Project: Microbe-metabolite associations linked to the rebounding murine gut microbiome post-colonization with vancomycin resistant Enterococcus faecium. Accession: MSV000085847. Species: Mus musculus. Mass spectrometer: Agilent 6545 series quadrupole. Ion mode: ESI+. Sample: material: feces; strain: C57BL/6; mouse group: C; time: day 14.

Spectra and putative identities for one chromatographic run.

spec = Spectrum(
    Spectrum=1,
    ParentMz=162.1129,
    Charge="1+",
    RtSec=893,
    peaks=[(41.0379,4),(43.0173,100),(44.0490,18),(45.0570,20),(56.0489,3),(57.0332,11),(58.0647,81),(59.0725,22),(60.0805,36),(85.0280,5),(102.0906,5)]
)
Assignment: Composition C7H16NO3+; not identified further. Class: Organonitrogen compounds.
Peak assignments: 43.0173: C2H3O+; 44.0490: C2H6N+; 57.0332: C3H5O+; 58.0647: C3H8N+; 60.0805: C3H10N+; 85.0280: C4H5O2+ (loss of C3H11NO); 102.0906: C5H12NO+ (loss of C2H4O2)

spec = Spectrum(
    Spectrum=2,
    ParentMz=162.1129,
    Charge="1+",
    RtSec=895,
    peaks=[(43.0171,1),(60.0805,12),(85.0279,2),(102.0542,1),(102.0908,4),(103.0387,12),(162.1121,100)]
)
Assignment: Composition C7H16NO3+; not identified further. Class: Organonitrogen compounds.
Peak assignments: 43.0171: C2H3O+; 60.0805: C3H10N+; 85.0279: C4H5O2+ (loss of C3H11NO); 102.0542: C4H8NO2+ (loss of C3H8O); 102.0908: C5H12NO+ (loss of C2H4O2); 103.0387: C4H7O3+ (loss of C3H9N); 162.1121: precursor

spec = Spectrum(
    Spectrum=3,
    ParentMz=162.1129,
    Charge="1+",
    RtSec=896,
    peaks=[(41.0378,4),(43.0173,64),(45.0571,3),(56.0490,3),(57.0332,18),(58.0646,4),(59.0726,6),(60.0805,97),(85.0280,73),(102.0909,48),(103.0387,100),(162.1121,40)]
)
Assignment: Composition C7H16NO3+; not identified further. Class: Organonitrogen compounds.
Peak assignments: 41.0378: C3H5+; 43.0173: C2H3O+; 57.0332: C3H5O+; 58.0646: C3H8N+; 60.0805: C3H10N+; 85.0280: C4H5O2+ (loss of C3H11NO); 102.0909: C5H12NO+ (loss of C2H4O2); 103.0387: C4H7O3+ (loss of C3H9N); 162.1121: precursor

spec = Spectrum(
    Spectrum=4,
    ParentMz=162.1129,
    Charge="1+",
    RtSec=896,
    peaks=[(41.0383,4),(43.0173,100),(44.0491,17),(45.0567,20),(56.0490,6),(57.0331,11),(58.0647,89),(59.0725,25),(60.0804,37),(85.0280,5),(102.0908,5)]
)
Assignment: Composition C7H16NO3+; not identified further. Class: Organonitrogen compounds.
Peak assignments: 41.0383: C3H5+; 43.0173: C2H3O+; 44.0491: C2H6N+; 56.0490: C3H6N+; 57.0331: C3H5O+; 58.0647: C3H8N+; 60.0804: C3H10N+; 85.0280: C4H5O2+ (loss of C3H11NO); 102.0908: C5H12NO+ (loss of C2H4O2)

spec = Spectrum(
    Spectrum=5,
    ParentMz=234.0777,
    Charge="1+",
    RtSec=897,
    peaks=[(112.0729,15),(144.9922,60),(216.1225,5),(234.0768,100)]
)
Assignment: Ion C7H17NNaO4S+, likely [M+Na]+ of C7H17NO4S; structure open.
Peak assignments: 112.0729: C4H11NNaO+; 144.9922: C3H6NaO3S+ (loss of C4H11NO); 234.0768: precursor
Structure candidates for C7H17NO4S [M+Na]+, most likely first: C[N+](C)(CCO)CCCS(=O)(=O)[O-] 0.54; other 0.46

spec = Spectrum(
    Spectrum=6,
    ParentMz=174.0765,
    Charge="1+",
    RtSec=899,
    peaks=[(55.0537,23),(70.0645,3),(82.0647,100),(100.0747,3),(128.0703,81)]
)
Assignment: Ion C7H12NO4+, likely [M+H]+ of C7H11NO4; structure open. Class: Carboxylic acids and derivatives.
Peak assignments: 55.0537: C4H7+; 82.0647: C5H8N+ (loss of C2H4O4); 128.0703: C6H10NO2+ (loss of CH2O2)

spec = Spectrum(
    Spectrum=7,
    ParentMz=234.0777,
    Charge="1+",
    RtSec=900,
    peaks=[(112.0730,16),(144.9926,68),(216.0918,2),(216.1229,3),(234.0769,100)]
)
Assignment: Ion C7H17NNaO4S+, likely [M+Na]+ of C7H17NO4S; structure open. Class: Organic sulfonic acids and derivatives.
Peak assignments: 112.0730: C4H11NNaO+; 144.9926: C3H6NaO3S+ (loss of C4H11NO); 234.0769: precursor
Structure candidates for C7H17NO4S [M+Na]+, most likely first: C[N+](C)(CCO)CCCS(=O)(=O)[O-] 0.54; other 0.46

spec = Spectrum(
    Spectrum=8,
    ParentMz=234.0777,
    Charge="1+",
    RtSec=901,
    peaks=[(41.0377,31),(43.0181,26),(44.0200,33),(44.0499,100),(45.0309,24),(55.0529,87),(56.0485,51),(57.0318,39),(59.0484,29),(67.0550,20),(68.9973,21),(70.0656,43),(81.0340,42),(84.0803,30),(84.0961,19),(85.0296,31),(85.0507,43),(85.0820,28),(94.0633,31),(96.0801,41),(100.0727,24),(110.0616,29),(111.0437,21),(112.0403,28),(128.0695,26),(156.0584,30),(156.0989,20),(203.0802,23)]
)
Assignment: Composition C7H17NNaO4S+; not identified further. This ion alone may not settle the call.
Peak assignments: 41.0377: C3H5+; 43.0181: C2H3O+; 44.0499: C2H6N+; 56.0485: C3H6N+; 59.0484: C3H7O+; 67.0550: C5H7+; 68.9973: C3HO2+; 70.0656: C4H8N+; 81.0340: C5H5O+; 84.0803: C5H10N+; 94.0633: C4H9NNa+; 96.0801: C6H10N+; 111.0437: C6H7O2+; 128.0695: C6H10NO2+; 156.0989: C6H15NNaO2+ (loss of CH2O2S)

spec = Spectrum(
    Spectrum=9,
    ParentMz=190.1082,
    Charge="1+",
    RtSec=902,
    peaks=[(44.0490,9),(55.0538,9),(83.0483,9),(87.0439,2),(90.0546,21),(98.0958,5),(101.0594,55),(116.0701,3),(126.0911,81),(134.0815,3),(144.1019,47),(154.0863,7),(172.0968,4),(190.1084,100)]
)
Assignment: Composition C8H16NO4+; not identified further. Class: Carboxylic acids and derivatives.
Peak assignments: 44.0490: C2H6N+; 55.0538: C4H7+; 83.0483: C5H7O+; 90.0546: C3H8NO2+; 98.0958: C6H12N+ (loss of C2H4O4); 101.0594: C5H9O2+ (loss of C3H7NO2); 126.0911: C7H12NO+ (loss of CH2O2 + H2O); 144.1019: C7H14NO2+ (loss of CH2O2); 154.0863: C8H12NO2+ (loss of 2 H2O); 172.0968: C8H14NO3+ (loss of H2O); 190.1084: precursor

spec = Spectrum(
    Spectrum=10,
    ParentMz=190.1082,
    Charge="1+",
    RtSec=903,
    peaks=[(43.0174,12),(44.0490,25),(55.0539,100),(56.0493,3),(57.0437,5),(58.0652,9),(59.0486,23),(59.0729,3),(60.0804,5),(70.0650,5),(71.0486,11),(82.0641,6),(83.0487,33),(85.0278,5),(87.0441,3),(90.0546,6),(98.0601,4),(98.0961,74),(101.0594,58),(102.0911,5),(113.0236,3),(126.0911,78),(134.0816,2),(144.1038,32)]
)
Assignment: Ion formula probably C8H16NO4+. Class: Carboxylic acids and derivatives.
Peak assignments: 43.0174: C2H3O+; 44.0490: C2H6N+; 55.0539: C4H7+; 58.0652: C3H8N+; 59.0486: C3H7O+; 60.0804: C3H10N+; 70.0650: C4H8N+; 71.0486: C4H7O+; 82.0641: C5H8N+; 83.0487: C5H7O+; 85.0278: C4H5O2+; 90.0546: C3H8NO2+; 98.0961: C6H12N+ (loss of C2H4O4); 101.0594: C5H9O2+ (loss of C3H7NO2); 102.0911: C5H12NO+ (loss of C3H4O3); 126.0911: C7H12NO+ (loss of CH2O2 + H2O)

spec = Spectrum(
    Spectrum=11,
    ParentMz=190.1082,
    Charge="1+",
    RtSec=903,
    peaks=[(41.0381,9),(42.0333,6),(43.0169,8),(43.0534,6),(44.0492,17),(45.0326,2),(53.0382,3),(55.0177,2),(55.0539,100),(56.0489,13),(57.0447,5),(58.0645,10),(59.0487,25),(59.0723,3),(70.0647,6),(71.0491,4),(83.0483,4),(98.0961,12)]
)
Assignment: Composition C8H16NO4+; not identified further.
Peak assignments: 41.0381: C3H5+; 42.0333: C2H4N+; 43.0169: C2H3O+; 43.0534: C3H7+; 44.0492: C2H6N+; 55.0539: C4H7+; 56.0489: C3H6N+; 58.0645: C3H8N+; 59.0487: C3H7O+; 70.0647: C4H8N+; 83.0483: C5H7O+; 98.0961: C6H12N+ (loss of C2H4O4)

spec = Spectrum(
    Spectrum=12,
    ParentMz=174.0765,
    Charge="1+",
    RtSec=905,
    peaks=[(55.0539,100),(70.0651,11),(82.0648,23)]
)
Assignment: Composition C7H12NO4+; not identified further.
Peak assignments: 55.0539: C4H7+; 70.0651: C4H8N+; 82.0648: C5H8N+ (loss of C2H4O4)

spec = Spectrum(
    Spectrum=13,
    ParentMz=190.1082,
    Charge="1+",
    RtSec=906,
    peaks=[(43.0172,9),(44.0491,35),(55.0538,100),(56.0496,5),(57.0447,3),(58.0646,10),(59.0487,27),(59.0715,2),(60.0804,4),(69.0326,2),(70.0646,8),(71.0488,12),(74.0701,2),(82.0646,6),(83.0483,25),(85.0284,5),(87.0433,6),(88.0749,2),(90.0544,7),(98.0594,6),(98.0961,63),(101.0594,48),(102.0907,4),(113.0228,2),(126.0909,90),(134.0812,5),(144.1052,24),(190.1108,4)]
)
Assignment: Ion formula probably C8H16NO4+. Class: Carboxylic acids and derivatives.
Peak assignments: 43.0172: C2H3O+; 44.0491: C2H6N+; 55.0538: C4H7+; 56.0496: C3H6N+; 58.0646: C3H8N+; 59.0487: C3H7O+; 60.0804: C3H10N+; 70.0646: C4H8N+; 71.0488: C4H7O+; 82.0646: C5H8N+; 83.0483: C5H7O+; 85.0284: C4H5O2+; 87.0433: C4H7O2+; 90.0544: C3H8NO2+; 98.0594: C5H8NO+ (loss of C3H8O3); 98.0961: C6H12N+ (loss of C2H4O4); 101.0594: C5H9O2+ (loss of C3H7NO2); 126.0909: C7H12NO+ (loss of CH2O2 + H2O); 134.0812: C5H12NO3+ (loss of C3H4O)

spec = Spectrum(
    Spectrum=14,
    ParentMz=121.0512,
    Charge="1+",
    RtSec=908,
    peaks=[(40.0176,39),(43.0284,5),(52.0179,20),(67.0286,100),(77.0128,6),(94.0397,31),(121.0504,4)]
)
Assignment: Level 2: Purine | C5H4N4 | [M+H]+ | c1ncc2nc[nH]c2n1. Compound class: Imidazopyrimidines.
Peak assignments: 40.0176: C2H2N+ (loss of C3H3N3); 52.0179: C3H2N+ (loss of C2H3N3); 67.0286: C3H3N2+ (loss of C2H2N2); 94.0397: C4H4N3+ (loss of HCN); 121.0504: precursor

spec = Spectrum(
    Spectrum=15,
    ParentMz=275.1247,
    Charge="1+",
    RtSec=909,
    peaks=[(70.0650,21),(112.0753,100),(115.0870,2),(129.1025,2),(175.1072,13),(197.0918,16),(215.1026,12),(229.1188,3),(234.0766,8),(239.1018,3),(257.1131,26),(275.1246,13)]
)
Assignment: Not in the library, but it fragments like 2,5-Bis(acetylamino)pentanoic acid (CC(=O)NCCCC(NC(C)=O)C(=O)O) offset by +58.0055 = +C2H2O2. (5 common, 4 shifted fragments) Likely C11H18N2O6, observed as [M+H]+. Treat the relationship as a lead only.
Peak assignments: 70.0650: C4H8N+; 112.0753: C6H10NO+; 115.0870: C5H11N2O+; 129.1025: C6H13N2O+; 175.1072: C7H15N2O3+; 197.0918: C9H13N2O3+ (loss of C2H6O3); 215.1026: C9H15N2O4+ (loss of C2H4O2); 229.1188: C10H17N2O4+ (loss of CH2O2); 257.1131: C11H17N2O5+ (loss of H2O); 275.1246: precursor

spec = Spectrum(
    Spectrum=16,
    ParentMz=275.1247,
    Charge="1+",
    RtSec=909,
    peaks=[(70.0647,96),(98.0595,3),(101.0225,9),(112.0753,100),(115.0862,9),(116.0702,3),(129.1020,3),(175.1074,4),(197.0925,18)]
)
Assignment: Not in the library, but it fragments like 2,5-Bis(acetylamino)pentanoic acid (CC(=O)NCCCC(NC(C)=O)C(=O)O) offset by +58.0055 = +C2H2O2. 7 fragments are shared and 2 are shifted. That gives C11H18N2O6 ([M+H]+). Treat the relationship as a lead only.
Peak assignments: 70.0647: C4H8N+; 112.0753: C6H10NO+; 115.0862: C5H11N2O+; 116.0702: C5H10NO2+; 129.1020: C6H13N2O+; 175.1074: C7H15N2O3+; 197.0925: C9H13N2O3+ (loss of C2H6O3)

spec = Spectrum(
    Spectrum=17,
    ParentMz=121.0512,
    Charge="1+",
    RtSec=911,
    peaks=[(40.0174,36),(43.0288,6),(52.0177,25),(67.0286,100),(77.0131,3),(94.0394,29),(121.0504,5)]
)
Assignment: Level 2: Purine | C5H4N4 | [M+H]+ | c1ncc2nc[nH]c2n1 A positional isomer or stereoisomer could give the same spectrum. Belongs to Organoheterocyclic compounds / Imidazopyrimidines.
Peak assignments: 40.0174: C2H2N+ (loss of C3H3N3); 52.0177: C3H2N+ (loss of C2H3N3); 67.0286: C3H3N2+ (loss of C2H2N2); 94.0394: C4H4N3+ (loss of HCN); 121.0504: precursor

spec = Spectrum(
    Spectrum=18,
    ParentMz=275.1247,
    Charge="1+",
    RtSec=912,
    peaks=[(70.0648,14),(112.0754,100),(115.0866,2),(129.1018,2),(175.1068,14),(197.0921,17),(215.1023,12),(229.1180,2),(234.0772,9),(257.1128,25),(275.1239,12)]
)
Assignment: Ion C11H19N2O6+, likely [M+H]+ of C11H18N2O6; structure open.
Peak assignments: 70.0648: C4H8N+; 112.0754: C6H10NO+; 175.1068: C7H15N2O3+; 197.0921: C9H13N2O3+ (loss of C2H6O3); 215.1023: C9H15N2O4+ (loss of C2H4O2); 257.1128: C11H17N2O5+ (loss of H2O); 275.1239: precursor
Structure candidates for C11H18N2O6 [M+H]+, most likely first: CC(=O)NCCCC(NC(=O)CCC(=O)O)C(=O)O (in silico) 0.16; CC(=O)NC(CCCNC(=O)CCC(=O)O)C(=O)O (in silico) 0.05; other 0.79

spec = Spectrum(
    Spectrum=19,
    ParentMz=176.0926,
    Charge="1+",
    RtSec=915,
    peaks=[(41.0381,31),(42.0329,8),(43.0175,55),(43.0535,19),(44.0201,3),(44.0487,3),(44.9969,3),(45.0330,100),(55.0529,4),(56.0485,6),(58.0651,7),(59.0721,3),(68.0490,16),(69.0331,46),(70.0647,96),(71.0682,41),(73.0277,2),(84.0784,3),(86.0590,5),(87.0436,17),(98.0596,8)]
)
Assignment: Ion C7H14NO4+, likely [M+H]+ of C7H13NO4; structure open.
Peak assignments: 41.0381: C3H5+; 42.0329: C2H4N+; 43.0175: C2H3O+; 43.0535: C3H7+; 45.0330: C2H5O+; 56.0485: C3H6N+; 58.0651: C3H8N+; 68.0490: C4H6N+; 69.0331: C4H5O+; 70.0647: C4H8N+; 86.0590: C4H8NO+ (loss of C3H6O3); 87.0436: C4H7O2+ (loss of C3H7NO2); 98.0596: C5H8NO+ (loss of C2H6O3)
Structure candidates for C7H13NO4 [M+H]+, most likely first: Spermidic acid, O=C(O)CCCNCCC(=O)O 0.22; 4-[(2-methoxyacetyl)amino]butanoic acid, COCC(=O)NCCCC(=O)O 0.03; other 0.75

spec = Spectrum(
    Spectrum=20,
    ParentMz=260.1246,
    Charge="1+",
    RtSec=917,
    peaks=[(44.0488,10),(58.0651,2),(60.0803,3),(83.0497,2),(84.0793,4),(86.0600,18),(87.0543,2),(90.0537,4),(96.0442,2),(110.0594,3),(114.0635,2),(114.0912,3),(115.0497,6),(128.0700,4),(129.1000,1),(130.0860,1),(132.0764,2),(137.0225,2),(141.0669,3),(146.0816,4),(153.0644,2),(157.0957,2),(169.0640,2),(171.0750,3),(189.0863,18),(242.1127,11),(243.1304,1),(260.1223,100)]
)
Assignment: Composition C10H18N3O5+; not identified further.
Peak assignments: 44.0488: C2H6N+; 58.0651: C3H8N+; 60.0803: C3H10N+; 83.0497: C5H7O+; 86.0600: C4H8NO+; 87.0543: C3H7N2O+; 96.0442: C5H6NO+; 110.0594: C6H8NO+; 114.0912: C6H12NO+; 115.0497: C4H7N2O2+; 128.0700: C6H10NO2+; 130.0860: C6H12NO2+; 132.0764: C4H10N3O2+; 137.0225: C7H5O3+; 146.0816: C6H12NO3+; 189.0863: C7H13N2O4+ (loss of C3H5NO); 242.1127: C10H16N3O4+ (loss of H2O); 260.1223: precursor
